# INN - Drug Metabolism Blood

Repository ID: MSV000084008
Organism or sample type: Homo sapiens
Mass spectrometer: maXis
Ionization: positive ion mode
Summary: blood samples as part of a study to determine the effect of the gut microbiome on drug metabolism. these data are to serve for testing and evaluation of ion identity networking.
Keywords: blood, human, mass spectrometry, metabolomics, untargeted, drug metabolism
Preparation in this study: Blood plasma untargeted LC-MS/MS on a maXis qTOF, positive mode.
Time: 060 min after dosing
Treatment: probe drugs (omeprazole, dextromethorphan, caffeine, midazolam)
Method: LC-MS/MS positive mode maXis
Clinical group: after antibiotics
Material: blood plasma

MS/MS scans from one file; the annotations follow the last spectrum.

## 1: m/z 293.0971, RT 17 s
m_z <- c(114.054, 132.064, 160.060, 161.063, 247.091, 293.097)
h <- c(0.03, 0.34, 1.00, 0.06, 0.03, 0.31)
label <- c(NA, "C5H10NO3+", "C6H10NO4+", NA, NA, "C10H17N2O8+ precursor")
## 2: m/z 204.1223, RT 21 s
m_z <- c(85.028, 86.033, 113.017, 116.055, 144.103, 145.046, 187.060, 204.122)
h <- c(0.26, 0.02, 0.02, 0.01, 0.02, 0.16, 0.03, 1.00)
label <- c("C4H5O2+", NA, NA, NA, "C7H14NO2+", NA, NA, "C9H18NO4+ precursor")
## 3: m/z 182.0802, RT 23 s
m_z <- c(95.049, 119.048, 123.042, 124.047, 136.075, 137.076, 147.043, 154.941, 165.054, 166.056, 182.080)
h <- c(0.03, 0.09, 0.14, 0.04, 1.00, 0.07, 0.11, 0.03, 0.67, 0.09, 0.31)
label <- c("C6H7O+", "C8H7O+", NA, NA, "C8H10NO+", NA, "C9H7O2+", NA, "C9H9O3+", NA, "C9H12NO3+ precursor")
## 4: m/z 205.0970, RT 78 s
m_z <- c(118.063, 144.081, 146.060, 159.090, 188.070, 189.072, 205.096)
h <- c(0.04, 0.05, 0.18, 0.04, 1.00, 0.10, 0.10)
label <- c("C8H8N+", "C10H10N+", "C9H8NO+", NA, "C11H10NO2+", NA, "C11H13N2O2+ precursor")
## 5: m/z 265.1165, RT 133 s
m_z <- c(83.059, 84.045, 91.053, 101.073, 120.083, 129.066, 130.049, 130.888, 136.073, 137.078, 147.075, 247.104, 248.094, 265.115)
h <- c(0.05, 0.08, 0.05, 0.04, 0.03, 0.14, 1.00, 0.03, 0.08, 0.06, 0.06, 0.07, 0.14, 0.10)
label <- c(NA, "C4H6NO+", "C7H7+ benzyl/tropylium", NA, NA, "C5H9N2O2+", "C5H8NO3+", NA, NA, NA, "C5H11N2O3+", NA, "C13H14NO4+", NA)
## 6: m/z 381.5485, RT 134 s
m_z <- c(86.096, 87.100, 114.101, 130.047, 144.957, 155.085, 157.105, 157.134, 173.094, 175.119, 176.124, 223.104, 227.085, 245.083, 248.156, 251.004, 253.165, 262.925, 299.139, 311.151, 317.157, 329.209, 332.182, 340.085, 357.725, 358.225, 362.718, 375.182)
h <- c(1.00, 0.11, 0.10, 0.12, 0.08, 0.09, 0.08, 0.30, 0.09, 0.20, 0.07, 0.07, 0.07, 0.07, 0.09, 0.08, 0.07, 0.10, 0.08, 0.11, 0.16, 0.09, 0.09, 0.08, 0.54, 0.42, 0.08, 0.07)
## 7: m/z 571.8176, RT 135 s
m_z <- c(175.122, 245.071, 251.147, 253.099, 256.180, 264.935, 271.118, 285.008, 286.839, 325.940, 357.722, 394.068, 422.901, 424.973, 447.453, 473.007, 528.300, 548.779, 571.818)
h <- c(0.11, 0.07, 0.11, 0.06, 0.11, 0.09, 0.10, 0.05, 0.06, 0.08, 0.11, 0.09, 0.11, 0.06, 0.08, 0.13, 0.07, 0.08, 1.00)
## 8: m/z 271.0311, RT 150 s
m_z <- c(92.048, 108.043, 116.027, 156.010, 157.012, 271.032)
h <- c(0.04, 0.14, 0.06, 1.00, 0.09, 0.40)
label <- c("C6H6N+", NA, "C3H6N3S+", NA, NA, "C9H11N4O2S2+ precursor")
## 9: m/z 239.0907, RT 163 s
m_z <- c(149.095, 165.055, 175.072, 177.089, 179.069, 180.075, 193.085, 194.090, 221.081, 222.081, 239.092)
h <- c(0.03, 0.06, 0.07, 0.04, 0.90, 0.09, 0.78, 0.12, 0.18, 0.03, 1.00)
label <- c(NA, "C9H9O3+", NA, "C11H13O2+", "C10H11O3+", NA, "C11H13O3+", NA, "C12H13O4+", NA, "C12H15O5+ precursor")
## 10: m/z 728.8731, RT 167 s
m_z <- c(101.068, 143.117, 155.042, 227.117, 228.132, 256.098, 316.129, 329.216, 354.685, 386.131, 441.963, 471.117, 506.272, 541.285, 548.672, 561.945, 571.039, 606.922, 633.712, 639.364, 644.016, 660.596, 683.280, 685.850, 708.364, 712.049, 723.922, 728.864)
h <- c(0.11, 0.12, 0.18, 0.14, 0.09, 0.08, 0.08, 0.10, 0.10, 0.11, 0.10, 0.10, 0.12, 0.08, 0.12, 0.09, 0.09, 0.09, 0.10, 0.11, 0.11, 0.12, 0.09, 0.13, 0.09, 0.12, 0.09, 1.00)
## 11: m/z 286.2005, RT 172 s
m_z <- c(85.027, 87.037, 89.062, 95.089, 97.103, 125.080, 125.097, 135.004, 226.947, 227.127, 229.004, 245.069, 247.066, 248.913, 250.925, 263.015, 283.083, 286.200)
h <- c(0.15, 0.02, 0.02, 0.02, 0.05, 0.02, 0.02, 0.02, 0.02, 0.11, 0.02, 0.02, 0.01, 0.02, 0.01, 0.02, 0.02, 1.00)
label <- c("C4H5O2+", NA, NA, NA, "C7H13+", NA, "C8H13O+", NA, NA, "C12H19O4+", NA, NA, NA, NA, NA, NA, NA, "C15H28NO4+ precursor")
## 12: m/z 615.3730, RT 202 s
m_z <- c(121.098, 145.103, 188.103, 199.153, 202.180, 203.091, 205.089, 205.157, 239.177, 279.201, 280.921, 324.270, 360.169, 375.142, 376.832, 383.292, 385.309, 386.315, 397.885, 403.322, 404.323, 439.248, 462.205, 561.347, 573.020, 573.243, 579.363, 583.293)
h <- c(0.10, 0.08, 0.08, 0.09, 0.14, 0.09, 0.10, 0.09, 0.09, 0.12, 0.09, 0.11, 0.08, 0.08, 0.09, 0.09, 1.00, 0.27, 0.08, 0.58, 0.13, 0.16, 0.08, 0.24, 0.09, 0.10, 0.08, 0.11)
label <- c(NA, NA, NA, NA, NA, "C9H15O5+", NA, "C14H21O+", "C18H23+", NA, NA, NA, NA, NA, NA, NA, "C26H41O2+", NA, NA, "C26H43O3+", NA, NA, NA, "C32H49O8+", NA, NA, NA, NA)
## 13: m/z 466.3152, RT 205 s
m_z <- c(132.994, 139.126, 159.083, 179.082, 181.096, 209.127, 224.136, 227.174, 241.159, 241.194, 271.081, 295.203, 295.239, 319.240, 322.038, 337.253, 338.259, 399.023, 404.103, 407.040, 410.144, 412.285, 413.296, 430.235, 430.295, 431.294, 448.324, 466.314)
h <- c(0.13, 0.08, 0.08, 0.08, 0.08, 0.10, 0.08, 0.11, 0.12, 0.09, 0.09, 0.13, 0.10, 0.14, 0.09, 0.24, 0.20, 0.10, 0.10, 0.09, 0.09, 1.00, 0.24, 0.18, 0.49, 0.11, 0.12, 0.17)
label <- c(NA, NA, NA, NA, NA, NA, NA, NA, "C17H21O+", "C18H25+", NA, NA, NA, "C24H31+", NA, "C24H33O+", NA, NA, NA, NA, NA, "C26H38NO3+", NA, NA, "C26H40NO4+", NA, NA, "C26H44NO6+ precursor")
## 14: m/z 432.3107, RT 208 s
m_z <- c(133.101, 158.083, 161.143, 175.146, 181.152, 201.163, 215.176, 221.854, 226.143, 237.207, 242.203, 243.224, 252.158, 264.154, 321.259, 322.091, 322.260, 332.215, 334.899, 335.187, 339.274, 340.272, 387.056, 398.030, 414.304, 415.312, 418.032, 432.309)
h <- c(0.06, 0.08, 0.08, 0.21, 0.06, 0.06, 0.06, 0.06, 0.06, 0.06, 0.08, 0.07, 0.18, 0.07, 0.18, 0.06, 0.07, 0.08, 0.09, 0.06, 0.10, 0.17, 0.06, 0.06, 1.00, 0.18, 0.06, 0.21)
label <- c("C10H13+", NA, NA, "C13H19+", NA, "C15H21+", NA, NA, "C12H20NO3+", NA, NA, NA, "C14H22NO3+", NA, "C24H33+", NA, NA, NA, NA, NA, NA, NA, NA, NA, "C26H40NO3+", NA, NA, "C26H42NO4+ precursor")
## 15: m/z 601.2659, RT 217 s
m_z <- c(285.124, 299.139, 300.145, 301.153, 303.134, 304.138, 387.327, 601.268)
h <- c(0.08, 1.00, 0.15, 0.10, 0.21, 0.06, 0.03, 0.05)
label <- c("C16H17N2O3+", NA, "C14H22NO6+", NA, "C16H19N2O4+", NA, NA, "C33H37N4O7+ precursor")
## 16: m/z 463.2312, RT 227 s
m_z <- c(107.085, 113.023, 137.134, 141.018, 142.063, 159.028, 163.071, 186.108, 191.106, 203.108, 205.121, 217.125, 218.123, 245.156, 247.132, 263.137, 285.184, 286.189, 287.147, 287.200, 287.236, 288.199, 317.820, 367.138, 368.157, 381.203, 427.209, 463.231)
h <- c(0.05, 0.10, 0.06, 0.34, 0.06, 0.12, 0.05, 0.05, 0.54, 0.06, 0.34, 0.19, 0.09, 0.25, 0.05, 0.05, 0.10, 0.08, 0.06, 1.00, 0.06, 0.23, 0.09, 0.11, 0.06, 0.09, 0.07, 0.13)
label <- c("C8H11+", "C5H5O3+", "C10H17+", "C6H5O4+", NA, "C6H7O5+", NA, NA, "C12H15O2+", "C13H15O2+", "C13H17O2+", "C14H17O2+", NA, "C16H21O2+", "C15H19O3+", NA, "C19H25O2+", NA, "C14H23O6+", "C19H27O2+", "C20H31O+", NA, NA, "C18H23O8+", NA, "C24H29O4+", "C25H31O6+", "C25H35O8+ precursor")
## 17: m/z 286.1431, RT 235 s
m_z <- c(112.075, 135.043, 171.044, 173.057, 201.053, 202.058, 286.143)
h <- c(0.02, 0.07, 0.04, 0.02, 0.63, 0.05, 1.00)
label <- c("C6H10NO+", "C8H7O2+", "C11H7O2+", NA, "C12H9O3+", NA, "C17H20NO3+ precursor")
## 18: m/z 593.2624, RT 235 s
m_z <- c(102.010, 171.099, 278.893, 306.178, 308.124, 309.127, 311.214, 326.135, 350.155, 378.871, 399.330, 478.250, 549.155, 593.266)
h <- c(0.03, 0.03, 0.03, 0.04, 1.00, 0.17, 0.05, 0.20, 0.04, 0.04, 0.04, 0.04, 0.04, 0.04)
label <- c(NA, NA, NA, NA, "C17H19NNaO3+", NA, "C20H27N2O+", "C17H21NNaO4+", NA, NA, NA, NA, NA, "C34H38N2NaO6+ precursor")
## 19: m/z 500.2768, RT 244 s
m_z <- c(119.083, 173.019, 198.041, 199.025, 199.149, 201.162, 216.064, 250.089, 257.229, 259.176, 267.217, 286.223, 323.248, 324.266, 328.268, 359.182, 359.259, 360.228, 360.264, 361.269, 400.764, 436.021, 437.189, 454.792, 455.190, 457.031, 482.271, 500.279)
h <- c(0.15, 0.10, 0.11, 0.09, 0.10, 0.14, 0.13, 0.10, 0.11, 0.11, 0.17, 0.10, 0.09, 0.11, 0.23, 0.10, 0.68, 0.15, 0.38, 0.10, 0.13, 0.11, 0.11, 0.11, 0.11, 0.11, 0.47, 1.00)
label <- c(NA, NA, NA, NA, "C15H19+", "C15H21+", NA, "C16H12NO2+", "C19H29+", NA, NA, NA, NA, NA, NA, NA, "C23H35O3+", "C18H35NO4P+", "C19H39NO3P+", NA, NA, NA, NA, NA, NA, NA, "C25H41NO6P+", "C25H43NO7P+ precursor")
## 20: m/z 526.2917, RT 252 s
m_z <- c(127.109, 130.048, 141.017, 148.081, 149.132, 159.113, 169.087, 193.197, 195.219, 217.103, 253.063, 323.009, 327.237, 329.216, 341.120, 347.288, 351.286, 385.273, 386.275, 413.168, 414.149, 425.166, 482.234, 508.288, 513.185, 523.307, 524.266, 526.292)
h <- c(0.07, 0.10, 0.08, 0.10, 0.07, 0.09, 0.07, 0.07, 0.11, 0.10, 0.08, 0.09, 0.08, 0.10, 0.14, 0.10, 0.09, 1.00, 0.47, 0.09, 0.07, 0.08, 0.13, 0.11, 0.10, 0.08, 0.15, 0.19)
label <- c(NA, NA, "C6H5O4+", NA, "C11H17+", NA, "C9H13O3+", "C14H25+", NA, "C17H13+", NA, NA, NA, NA, NA, NA, "C22H39O3+", "C25H37O3+", NA, "C20H30O7P+", NA, NA, "C24H37NO7P+", "C27H43NO6P+", NA, NA, NA, "C27H45NO7P+ precursor")

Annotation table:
1 (293.0971): C10H16N2O8, seen as [M+H]+; assigned to EDTA, O=C(O)CN(CCN(CC(=O)O)CC(=O)O)CC(=O)O.
Possible structures for C10H16N2O8 [M+H]+ (probability): EDTA, O=C(O)CN(CCN(CC(=O)O)CC(=O)O)CC(=O)O, p=0.94; something else, p=0.06
2 (204.1223): Ion formula C9H18NO4+; adduct and structure open.
3 (182.0802): Level 2: Tyrosine | C9H11NO3 | [M+H]+ | NC(Cc1ccc(O)cc1)C(=O)O
4 (205.0970): [M+H]+, C11H12N2O2, NC(Cc1c[nH]c2ccccc12)C(=O)O, Tryptophan [level 2] Alternative with the same formula: O=C(O)CNCc1c[nH]c2ccccc12.
5 (265.1165): [M+H]+ of Phenylacetylglutamine (C13H16N2O4); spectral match. NC(=O)CCC(NC(=O)Cc1ccccc1)C(=O)O
6 (381.5485): Unknown.
7 (571.8176): Not annotated.
8 (271.0311): C9H10N4O2S2, seen as [M+H]+. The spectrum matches sulfamethizole, c1cc(S(=O)(=O)Nc2nnc(C)s2)ccc1N (MSI level 2).
9 (239.0907): Likely formula C12H14O5 ([M+H]+, ion C12H15O5+).
Possible structures for C12H14O5 [M+H]+ (probability): 3-carboxy-4-methyl-5-propylene-2-furanpropanoic acid, CC=Cc1oc(CCC(=O)O)c(C(=O)O)c1C, p=0.35; 3,4-dimethyl-5-carboxyethyl-2-furanacrylic acid, Cc1c(C=CC(=O)O)oc(CCC(=O)O)c1C, p=0.14; CC1=CC(=O)C(CC(=O)O)(CC(=O)O)C(C)=C1, p=0.04; CC1=CC=C(C)C(CC(=O)O)(CC(=O)O)C1=O, p=0.03; something else, p=0.44
10 (728.8731): Unknown.
11 (286.2005): Ion formula C15H28NO4+; adduct and structure open.
12 (615.3730): Ion formula C32H55O11+; adduct and structure open. Likely class: Steroids and steroid derivatives.
13 (466.3152): Ion formula C26H44NO6+; adduct and structure open.
Possible structures for C26H43NO6 [M+H]+ (probability): glycohyocholic acid, CC(CCC(=O)NCC(=O)O)C1CCC2C3C(O)C(O)C4CC(O)CCC4(C)C3CCC12C, p=0.05; glycocholic acid, CC(CCC(=O)NCC(=O)O)C1CCC2C3C(O)CC4CC(O)CCC4(C)C3CC(O)C12C, p=0.04; CC(CCC(=O)NCC(=O)O)C1CCC2C3CC(O)C4C(O)CCCC4(C)C3CC(O)C12C, p=0.03; something else, p=0.88
14 (432.3107): Ion formula C26H42NO4+; adduct and structure open.
15 (601.2659): Likely formula C33H36N4O7 ([M+H]+, ion C33H37N4O7+).
16 (463.2312): Ion formula C25H35O8+; adduct and structure open.
17 (286.1431): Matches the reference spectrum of Piperine. Formula C17H19NO3, ion [M+H]+, structure O=C(C=CC=Cc1ccc2c(c1)OCO2)N1CCCCC1.
18 (593.2624): Ion formula C34H38N2NaO6+; adduct and structure open.
19 (500.2768): LPE 20:5, C25H42NO7P, [M+H]+; lysophosphatidylethanolamine by its class-specific fragments.
20 (526.2917): LPE 22:6, C27H44NO7P, [M+H]+; lysophosphatidylethanolamine by its class-specific fragments.
